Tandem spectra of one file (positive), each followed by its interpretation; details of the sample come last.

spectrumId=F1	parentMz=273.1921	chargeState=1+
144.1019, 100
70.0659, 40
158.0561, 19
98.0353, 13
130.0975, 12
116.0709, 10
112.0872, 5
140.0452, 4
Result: Composition C12H25N4O3+; not identified further. Likely class: Carboxylic acids and derivatives. Confidence 0.99. CE 27.5.
Assigned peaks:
  70.0659 = C4H8N+
  98.0353 = C3H4N3O+
  112.0872 = C5H10N3+
  116.0709 = C5H10NO2+
  130.0975 = C5H12N3O+
  140.0452 = C5H6N3O2+
  144.1019 = C7H14NO2+
  158.0561 = C5H8N3O3+

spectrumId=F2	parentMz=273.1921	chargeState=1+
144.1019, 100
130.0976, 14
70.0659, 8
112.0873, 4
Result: Composition C12H25N4O3+; not identified further. Likely class: Carboxylic acids and derivatives. Confidence 0.99. CE 27.5.
Assigned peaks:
  70.0659 = C4H8N+
  130.0976 = C5H12N3O+
  144.1019 = C7H14NO2+

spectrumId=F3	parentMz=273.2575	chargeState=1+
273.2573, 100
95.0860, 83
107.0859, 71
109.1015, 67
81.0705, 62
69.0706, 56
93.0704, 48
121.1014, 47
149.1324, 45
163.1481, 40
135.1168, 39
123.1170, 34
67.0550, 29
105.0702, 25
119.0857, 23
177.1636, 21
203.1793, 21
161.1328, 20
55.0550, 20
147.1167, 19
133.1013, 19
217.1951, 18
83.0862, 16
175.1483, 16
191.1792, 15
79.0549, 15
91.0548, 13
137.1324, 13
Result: Composition C20H33+; not identified further. Confidence 1.00. CE 27.5.
Assigned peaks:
  55.0550 = C4H7+
  67.0550 = C5H7+
  69.0706 = C5H9+
  79.0549 = C6H7+
  81.0705 = C6H9+
  83.0862 = C6H11+
  91.0548 = C7H7+
  93.0704 = C7H9+
  95.0860 = C7H11+
  105.0702 = C8H9+
  107.0859 = C8H11+
  109.1015 = C8H13+
  119.0857 = C9H11+
  121.1014 = C9H13+
  123.1170 = C9H15+
  133.1013 = C10H13+
  135.1168 = C10H15+
  137.1324 = C10H17+
  147.1167 = C11H15+
  149.1324 = C11H17+
  161.1328 = C12H17+
  163.1481 = C12H19+
  175.1483 = C13H19+
  177.1636 = C13H21+
  191.1792 = C14H23+
  203.1793 = C15H23+
  217.1951 = C16H25+
  273.2573 = precursor

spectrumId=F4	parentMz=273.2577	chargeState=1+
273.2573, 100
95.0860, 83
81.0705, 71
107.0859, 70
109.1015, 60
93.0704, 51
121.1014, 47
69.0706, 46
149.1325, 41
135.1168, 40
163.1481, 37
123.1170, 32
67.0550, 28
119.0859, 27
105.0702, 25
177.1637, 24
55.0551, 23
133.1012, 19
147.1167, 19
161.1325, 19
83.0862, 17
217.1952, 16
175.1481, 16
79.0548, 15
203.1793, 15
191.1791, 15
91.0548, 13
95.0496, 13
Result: Composition C20H33+; not identified further. Confidence 1.00. CE 27.5.
Assigned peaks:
  55.0551 = C4H7+
  67.0550 = C5H7+
  69.0706 = C5H9+
  79.0548 = C6H7+
  81.0705 = C6H9+
  83.0862 = C6H11+
  91.0548 = C7H7+
  93.0704 = C7H9+
  95.0860 = C7H11+
  105.0702 = C8H9+
  107.0859 = C8H11+
  109.1015 = C8H13+
  119.0859 = C9H11+
  121.1014 = C9H13+
  123.1170 = C9H15+
  133.1012 = C10H13+
  135.1168 = C10H15+
  147.1167 = C11H15+
  149.1325 = C11H17+
  161.1325 = C12H17+
  163.1481 = C12H19+
  175.1481 = C13H19+
  177.1637 = C13H21+
  191.1791 = C14H23+
  203.1793 = C15H23+
  217.1952 = C16H25+
  273.2573 = precursor

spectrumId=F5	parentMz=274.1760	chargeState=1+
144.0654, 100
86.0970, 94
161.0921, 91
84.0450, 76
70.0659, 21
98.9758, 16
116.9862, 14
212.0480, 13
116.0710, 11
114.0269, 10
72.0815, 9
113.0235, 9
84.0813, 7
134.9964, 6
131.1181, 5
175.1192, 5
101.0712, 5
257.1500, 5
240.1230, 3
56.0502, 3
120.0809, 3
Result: C12H24N3O4+; most likely C12H23N3O4 as [M+H]+. No structure assigned. Likely class: Carboxylic acids and derivatives. Confidence 0.97. CE 27.5.
Assigned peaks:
  70.0659 = C4H8N+
  72.0815 = C4H10N+
  84.0450 = C4H6NO+
  84.0813 = C5H10N+
  86.0970 = C5H12N+
  101.0712 = C4H9N2O+
  113.0235 = C5H5O3+
  116.0710 = C5H10NO2+
  131.1181 = C6H15N2O+
  144.0654 = C6H10NO3+
  161.0921 = C6H13N2O3+
  257.1500 = C12H21N2O4+
Structure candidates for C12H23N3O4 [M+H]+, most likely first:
  COC(=O)C(CCC(N)=O)NC(=O)C(N)CC(C)C (in silico): 0.13
  CCC(C)C(N)C(=O)NC(CCC(N)=O)C(=O)OC (in silico): 0.05
  not listed: 0.82

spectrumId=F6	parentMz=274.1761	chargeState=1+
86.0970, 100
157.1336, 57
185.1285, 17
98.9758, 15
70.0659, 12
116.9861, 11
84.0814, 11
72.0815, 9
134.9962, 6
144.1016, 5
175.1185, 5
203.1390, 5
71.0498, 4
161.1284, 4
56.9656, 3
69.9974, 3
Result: C12H24N3O4+; most likely C12H23N3O4 as [M+H]+. No structure assigned. Likely class: Polypeptides. Confidence 0.96. CE 27.5.
Assigned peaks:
  70.0659 = C4H8N+
  71.0498 = C4H7O+
  72.0815 = C4H10N+
  84.0814 = C5H10N+
  86.0970 = C5H12N+
  144.1016 = C7H14NO2+
  157.1336 = C8H17N2O+
  161.1284 = C7H17N2O2+
  185.1285 = C9H17N2O2+
  203.1390 = C9H19N2O3+
Structure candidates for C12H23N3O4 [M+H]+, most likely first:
  Ile-Ala-Ala, CCC(C)C(N)C(=O)NC(C)C(=O)NC(C)C(=O)O: 0.15
  Leu-Ala-Ala, CC(C)CC(N)C(=O)NC(C)C(=O)NC(C)C(=O)O: 0.11
  not listed: 0.74

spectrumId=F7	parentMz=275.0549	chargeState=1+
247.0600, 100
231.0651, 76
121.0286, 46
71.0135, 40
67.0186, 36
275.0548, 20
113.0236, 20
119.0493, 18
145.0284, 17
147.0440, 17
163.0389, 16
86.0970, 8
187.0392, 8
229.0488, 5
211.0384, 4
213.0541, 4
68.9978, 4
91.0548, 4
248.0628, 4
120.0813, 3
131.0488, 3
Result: C14H11O6+; most likely C14H10O6 as [M+H]+. No structure assigned. Confidence 0.74. CE 27.5.
Assigned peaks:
  67.0186 = C4H3O+
  71.0135 = C3H3O2+
  113.0236 = C5H5O3+
  119.0493 = C8H7O+
  121.0286 = C7H5O2+
  145.0284 = C9H5O2+
  147.0440 = C9H7O2+
  163.0389 = C9H7O3+
  187.0392 = C11H7O3+
  211.0384 = C13H7O3+
  213.0541 = C13H9O3+
  231.0651 = C13H11O4+
  247.0600 = C13H11O5+
  275.0548 = precursor

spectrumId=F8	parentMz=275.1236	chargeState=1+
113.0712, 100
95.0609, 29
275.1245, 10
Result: C11H19N2O6+; most likely C11H18N2O6 as [M+H]+. No structure assigned. Likely class: Organooxygen compounds. Confidence 0.96. CE 27.5.
Assigned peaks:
  95.0609 = C5H7N2+
  113.0712 = C5H9N2O+
  275.1245 = precursor
Structure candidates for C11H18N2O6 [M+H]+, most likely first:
  OCC1OC(OCCc2cnc[nH]2)C(O)C(O)C1O (in silico): 0.20
  not listed: 0.80

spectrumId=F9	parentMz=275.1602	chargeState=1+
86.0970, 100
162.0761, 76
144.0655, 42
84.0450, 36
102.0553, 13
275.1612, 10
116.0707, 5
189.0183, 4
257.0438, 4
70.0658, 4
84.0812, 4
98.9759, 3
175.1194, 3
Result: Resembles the [M+H]+ spectrum of Leu-Glu (CC(C)CC(N)C(=O)NC(CCC(=O)O)C(=O)O, m/z 261.1445); the precursor differs by +CH2. Ion C12H23N2O5+, neutral C12H22N2O5. Treat the relationship as a lead only. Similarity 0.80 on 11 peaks. CE 27.5.
Assigned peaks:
  70.0658 = C4H8N+
  84.0450 = C4H6NO+
  84.0812 = C5H10N+
  86.0970 = C5H12N+
  102.0553 = C4H8NO2+
  116.0707 = C5H10NO2+
  144.0655 = C6H10NO3+
  162.0761 = C6H12NO4+
  275.1612 = precursor

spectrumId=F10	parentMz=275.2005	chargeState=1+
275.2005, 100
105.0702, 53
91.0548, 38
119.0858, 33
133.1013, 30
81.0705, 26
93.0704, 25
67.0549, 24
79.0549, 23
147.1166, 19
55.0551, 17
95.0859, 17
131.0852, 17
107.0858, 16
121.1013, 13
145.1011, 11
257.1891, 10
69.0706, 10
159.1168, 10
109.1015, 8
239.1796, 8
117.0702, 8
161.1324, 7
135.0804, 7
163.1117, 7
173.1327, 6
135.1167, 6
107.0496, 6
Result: Composition C18H27O2+; not identified further. Likely class: Fatty Acyls. Confidence 1.00. CE 27.5.
Assigned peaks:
  55.0551 = C4H7+
  67.0549 = C5H7+
  69.0706 = C5H9+
  79.0549 = C6H7+
  81.0705 = C6H9+
  91.0548 = C7H7+
  93.0704 = C7H9+
  95.0859 = C7H11+
  105.0702 = C8H9+
  107.0496 = C7H7O+
  107.0858 = C8H11+
  109.1015 = C8H13+
  117.0702 = C9H9+
  119.0858 = C9H11+
  121.1013 = C9H13+
  131.0852 = C10H11+
  133.1013 = C10H13+
  135.0804 = C9H11O+
  135.1167 = C10H15+
  145.1011 = C11H13+
  147.1166 = C11H15+
  159.1168 = C12H15+
  161.1324 = C12H17+
  163.1117 = C11H15O+
  173.1327 = C13H17+
  239.1796 = C18H23+
  275.2005 = precursor

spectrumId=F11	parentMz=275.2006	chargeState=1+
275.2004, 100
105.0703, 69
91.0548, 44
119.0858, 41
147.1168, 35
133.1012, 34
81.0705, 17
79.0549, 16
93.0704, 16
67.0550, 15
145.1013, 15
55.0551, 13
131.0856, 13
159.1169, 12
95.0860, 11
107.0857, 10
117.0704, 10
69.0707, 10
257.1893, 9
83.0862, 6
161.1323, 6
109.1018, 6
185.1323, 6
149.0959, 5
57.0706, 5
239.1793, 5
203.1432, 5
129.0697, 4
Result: Composition C18H27O2+; not identified further. Likely class: Fatty Acyls. Confidence 1.00. CE 27.5.
Assigned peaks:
  55.0551 = C4H7+
  57.0706 = C4H9+
  67.0550 = C5H7+
  69.0707 = C5H9+
  79.0549 = C6H7+
  81.0705 = C6H9+
  83.0862 = C6H11+
  91.0548 = C7H7+
  93.0704 = C7H9+
  95.0860 = C7H11+
  105.0703 = C8H9+
  107.0857 = C8H11+
  109.1018 = C8H13+
  117.0704 = C9H9+
  119.0858 = C9H11+
  129.0697 = C10H9+
  131.0856 = C10H11+
  133.1012 = C10H13+
  145.1013 = C11H13+
  147.1168 = C11H15+
  149.0959 = C10H13O+
  159.1169 = C12H15+
  161.1323 = C12H17+
  185.1323 = C14H17+
  203.1432 = C14H19O+
  239.1793 = C18H23+
  275.2004 = precursor

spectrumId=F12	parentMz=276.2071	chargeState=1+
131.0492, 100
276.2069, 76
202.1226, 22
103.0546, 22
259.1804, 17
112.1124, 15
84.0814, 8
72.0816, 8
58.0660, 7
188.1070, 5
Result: C16H26N3O+; most likely C16H25N3O as [M+H]+. No structure assigned. Likely class: Benzene and substituted derivatives. Confidence 0.99. CE 27.5.
Assigned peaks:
  58.0660 = C3H8N+
  72.0816 = C4H10N+
  84.0814 = C5H10N+
  103.0546 = C8H7+
  112.1124 = C7H14N+
  131.0492 = C9H7O+
  188.1070 = C12H14NO+
  202.1226 = C13H16NO+
  259.1804 = C16H23N2O+
  276.2069 = precursor
Structure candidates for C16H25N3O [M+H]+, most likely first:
  N-[4-(3-aminopropylamino)butyl]-3-phenylprop-2-enamide, NCCCNCCCCNC(=O)C=Cc1ccccc1 (in silico): 0.22
  not listed: 0.78

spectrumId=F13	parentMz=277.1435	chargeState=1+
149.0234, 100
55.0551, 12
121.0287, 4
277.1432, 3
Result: Composition C16H21O4+; not identified further. Likely class: Benzene and substituted derivatives. Confidence 1.00. CE 27.5.
Assigned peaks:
  55.0551 = C4H7+
  121.0287 = C7H5O2+
  149.0234 = C8H5O3+
  277.1432 = precursor
Structure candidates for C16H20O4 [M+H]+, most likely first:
  Phthalic acid, isobutyl 2-methylallyl ester, C=C(C)COC(=O)c1ccccc1C(=O)OCC(C)C: 0.09
  C=C(C)COC(=O)c1ccccc1C(=O)OCCCC (in silico): 0.04
  not listed: 0.87

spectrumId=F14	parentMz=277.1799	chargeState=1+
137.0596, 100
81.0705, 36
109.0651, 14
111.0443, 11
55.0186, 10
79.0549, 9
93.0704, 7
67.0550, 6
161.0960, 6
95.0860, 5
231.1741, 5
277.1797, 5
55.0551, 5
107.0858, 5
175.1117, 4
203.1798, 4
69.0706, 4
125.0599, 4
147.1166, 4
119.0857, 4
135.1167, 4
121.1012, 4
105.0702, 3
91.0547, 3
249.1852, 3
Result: Composition C17H25O3+; not identified further. Confidence 1.00. CE 27.5.
Assigned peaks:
  55.0186 = C3H3O+
  55.0551 = C4H7+
  67.0550 = C5H7+
  79.0549 = C6H7+
  81.0705 = C6H9+
  93.0704 = C7H9+
  95.0860 = C7H11+
  107.0858 = C8H11+
  109.0651 = C7H9O+
  111.0443 = C6H7O2+
  137.0596 = C8H9O2+
  161.0960 = C11H13O+
  175.1117 = C12H15O+
  203.1798 = C15H23+
  231.1741 = C16H23O+
  277.1797 = precursor

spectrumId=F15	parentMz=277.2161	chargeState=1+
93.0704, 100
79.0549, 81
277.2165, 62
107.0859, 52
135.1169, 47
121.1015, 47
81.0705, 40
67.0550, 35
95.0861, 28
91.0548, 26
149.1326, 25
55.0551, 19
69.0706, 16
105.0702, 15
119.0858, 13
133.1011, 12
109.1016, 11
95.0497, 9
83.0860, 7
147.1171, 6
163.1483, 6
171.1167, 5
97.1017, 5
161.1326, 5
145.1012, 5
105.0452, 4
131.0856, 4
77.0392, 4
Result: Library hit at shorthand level: FA 18:3;O | C18H30O3 | [M+H-H2O]+. The places of the oxygens and of any double bond are not determined. Class: fatty acid. CE 27.5.
Assigned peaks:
  55.0551 = C4H7+
  67.0550 = C5H7+
  69.0706 = C5H9+
  79.0549 = C6H7+
  81.0705 = C6H9+
  83.0860 = C6H11+
  91.0548 = C7H7+
  93.0704 = C7H9+
  95.0497 = C6H7O+
  95.0861 = C7H11+
  97.1017 = C7H13+
  105.0702 = C8H9+
  107.0859 = C8H11+
  109.1016 = C8H13+
  119.0858 = C9H11+
  121.1015 = C9H13+
  131.0856 = C10H11+
  133.1011 = C10H13+
  135.1169 = C10H15+
  145.1012 = C11H13+
  147.1171 = C11H15+
  149.1326 = C11H17+
  161.1326 = C12H17+
  163.1483 = C12H19+
  277.2165 = precursor

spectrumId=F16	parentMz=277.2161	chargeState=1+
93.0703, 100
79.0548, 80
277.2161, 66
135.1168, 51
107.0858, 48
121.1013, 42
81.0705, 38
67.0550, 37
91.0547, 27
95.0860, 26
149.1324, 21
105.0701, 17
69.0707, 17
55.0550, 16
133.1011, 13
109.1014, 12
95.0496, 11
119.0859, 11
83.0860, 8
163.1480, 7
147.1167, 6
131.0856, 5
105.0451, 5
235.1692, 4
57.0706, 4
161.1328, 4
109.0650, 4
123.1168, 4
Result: Lipid FA 18:3;O (C18H30O3, [M+H-H2O]+), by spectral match. Belongs to fatty acid. CE 27.5.
Assigned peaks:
  55.0550 = C4H7+
  57.0706 = C4H9+
  67.0550 = C5H7+
  69.0707 = C5H9+
  79.0548 = C6H7+
  81.0705 = C6H9+
  83.0860 = C6H11+
  91.0547 = C7H7+
  93.0703 = C7H9+
  95.0496 = C6H7O+
  95.0860 = C7H11+
  105.0701 = C8H9+
  107.0858 = C8H11+
  109.0650 = C7H9O+
  109.1014 = C8H13+
  119.0859 = C9H11+
  121.1013 = C9H13+
  123.1168 = C9H15+
  131.0856 = C10H11+
  133.1011 = C10H13+
  135.1168 = C10H15+
  147.1167 = C11H15+
  149.1324 = C11H17+
  161.1328 = C12H17+
  163.1480 = C12H19+
  235.1692 = C15H23O2+
  277.2161 = precursor

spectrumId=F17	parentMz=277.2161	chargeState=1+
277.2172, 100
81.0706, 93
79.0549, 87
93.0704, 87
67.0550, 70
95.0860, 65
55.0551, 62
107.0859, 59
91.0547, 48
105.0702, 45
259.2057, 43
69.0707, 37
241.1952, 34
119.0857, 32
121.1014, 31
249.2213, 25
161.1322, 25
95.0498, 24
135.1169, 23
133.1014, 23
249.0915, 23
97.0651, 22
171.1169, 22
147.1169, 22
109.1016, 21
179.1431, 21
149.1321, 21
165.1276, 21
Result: Composition C18H29O2+; not identified further. Confidence 1.00. CE 27.5.
Assigned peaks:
  55.0551 = C4H7+
  67.0550 = C5H7+
  69.0707 = C5H9+
  79.0549 = C6H7+
  81.0706 = C6H9+
  91.0547 = C7H7+
  93.0704 = C7H9+
  95.0498 = C6H7O+
  95.0860 = C7H11+
  97.0651 = C6H9O+
  105.0702 = C8H9+
  107.0859 = C8H11+
  109.1016 = C8H13+
  119.0857 = C9H11+
  121.1014 = C9H13+
  133.1014 = C10H13+
  135.1169 = C10H15+
  147.1169 = C11H15+
  149.1321 = C11H17+
  161.1322 = C12H17+
  165.1276 = C11H17O+
  179.1431 = C12H19O+
  241.1952 = C18H25+
  249.2213 = C17H29O+
  259.2057 = C18H27O+
  277.2172 = precursor

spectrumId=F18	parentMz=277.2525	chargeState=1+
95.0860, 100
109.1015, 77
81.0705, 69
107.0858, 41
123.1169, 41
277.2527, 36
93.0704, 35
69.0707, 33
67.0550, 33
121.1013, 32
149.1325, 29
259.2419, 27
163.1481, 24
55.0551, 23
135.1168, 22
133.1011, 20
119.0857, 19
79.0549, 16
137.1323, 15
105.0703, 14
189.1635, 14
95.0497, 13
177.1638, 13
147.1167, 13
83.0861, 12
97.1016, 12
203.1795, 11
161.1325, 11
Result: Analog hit: FA 20:3 | [M+H-H2O]+ | delta -12.0000 | -C. That gives C19H33O+. The link is tentative. CE 27.5.
Assigned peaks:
  55.0551 = C4H7+
  67.0550 = C5H7+
  69.0707 = C5H9+
  79.0549 = C6H7+
  81.0705 = C6H9+
  83.0861 = C6H11+
  93.0704 = C7H9+
  95.0860 = C7H11+
  97.1016 = C7H13+
  105.0703 = C8H9+
  107.0858 = C8H11+
  109.1015 = C8H13+
  119.0857 = C9H11+
  121.1013 = C9H13+
  123.1169 = C9H15+
  133.1011 = C10H13+
  135.1168 = C10H15+
  137.1323 = C10H17+
  147.1167 = C11H15+
  149.1325 = C11H17+
  161.1325 = C12H17+
  163.1481 = C12H19+
  177.1638 = C13H21+
  189.1635 = C14H21+
  203.1795 = C15H23+
  259.2419 = C19H31+
  277.2527 = precursor

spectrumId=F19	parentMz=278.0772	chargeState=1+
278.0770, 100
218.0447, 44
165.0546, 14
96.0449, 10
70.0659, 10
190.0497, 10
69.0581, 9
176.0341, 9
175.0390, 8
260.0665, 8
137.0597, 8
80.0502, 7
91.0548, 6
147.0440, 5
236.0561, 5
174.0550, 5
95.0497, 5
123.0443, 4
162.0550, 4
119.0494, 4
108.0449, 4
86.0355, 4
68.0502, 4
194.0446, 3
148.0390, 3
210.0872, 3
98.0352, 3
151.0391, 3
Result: Composition C12H12N3O5+; not identified further. Confidence 0.97. CE 27.5.
Assigned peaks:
  68.0502 = C4H6N+
  70.0659 = C4H8N+
  80.0502 = C5H6N+
  91.0548 = C7H7+
  95.0497 = C6H7O+
  96.0449 = C5H6NO+
  98.0352 = C3H4N3O+
  108.0449 = C6H6NO+
  119.0494 = C8H7O+
  123.0443 = C7H7O2+
  137.0597 = C8H9O2+
  147.0440 = C9H7O2+
  148.0390 = C8H6NO2+
  151.0391 = C8H7O3+
  162.0550 = C9H8NO2+
  165.0546 = C9H9O3+
  174.0550 = C10H8NO2+
  175.0390 = C10H7O3+
  176.0341 = C9H6NO3+
  190.0497 = C10H8NO3+
  194.0446 = C9H8NO4+
  218.0447 = C11H8NO4+
  236.0561 = C11H10NO5+
  260.0665 = C12H10N3O4+
  278.0770 = precursor

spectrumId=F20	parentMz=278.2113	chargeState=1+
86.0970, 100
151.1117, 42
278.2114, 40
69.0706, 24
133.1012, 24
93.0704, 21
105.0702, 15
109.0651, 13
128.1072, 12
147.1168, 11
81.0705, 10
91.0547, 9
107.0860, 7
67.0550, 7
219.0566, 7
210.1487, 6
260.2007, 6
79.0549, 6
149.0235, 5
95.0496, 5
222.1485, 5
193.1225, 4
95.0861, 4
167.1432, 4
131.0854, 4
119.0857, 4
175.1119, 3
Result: Composition C17H28NO2+; not identified further. Confidence 1.00. CE 27.5.
Assigned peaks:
  67.0550 = C5H7+
  69.0706 = C5H9+
  79.0549 = C6H7+
  81.0705 = C6H9+
  86.0970 = C5H12N+
  91.0547 = C7H7+
  93.0704 = C7H9+
  95.0496 = C6H7O+
  95.0861 = C7H11+
  105.0702 = C8H9+
  107.0860 = C8H11+
  109.0651 = C7H9O+
  128.1072 = C7H14NO+
  133.1012 = C10H13+
  147.1168 = C11H15+
  151.1117 = C10H15O+
  167.1432 = C11H19O+
  193.1225 = C12H17O2+
  210.1487 = C12H20NO2+
  222.1485 = C13H20NO2+
  260.2007 = C17H26NO+
  278.2114 = precursor

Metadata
Organism listed for the study: Scutellaria barbata
Mass spectrometer: Q Exactive
Dataset: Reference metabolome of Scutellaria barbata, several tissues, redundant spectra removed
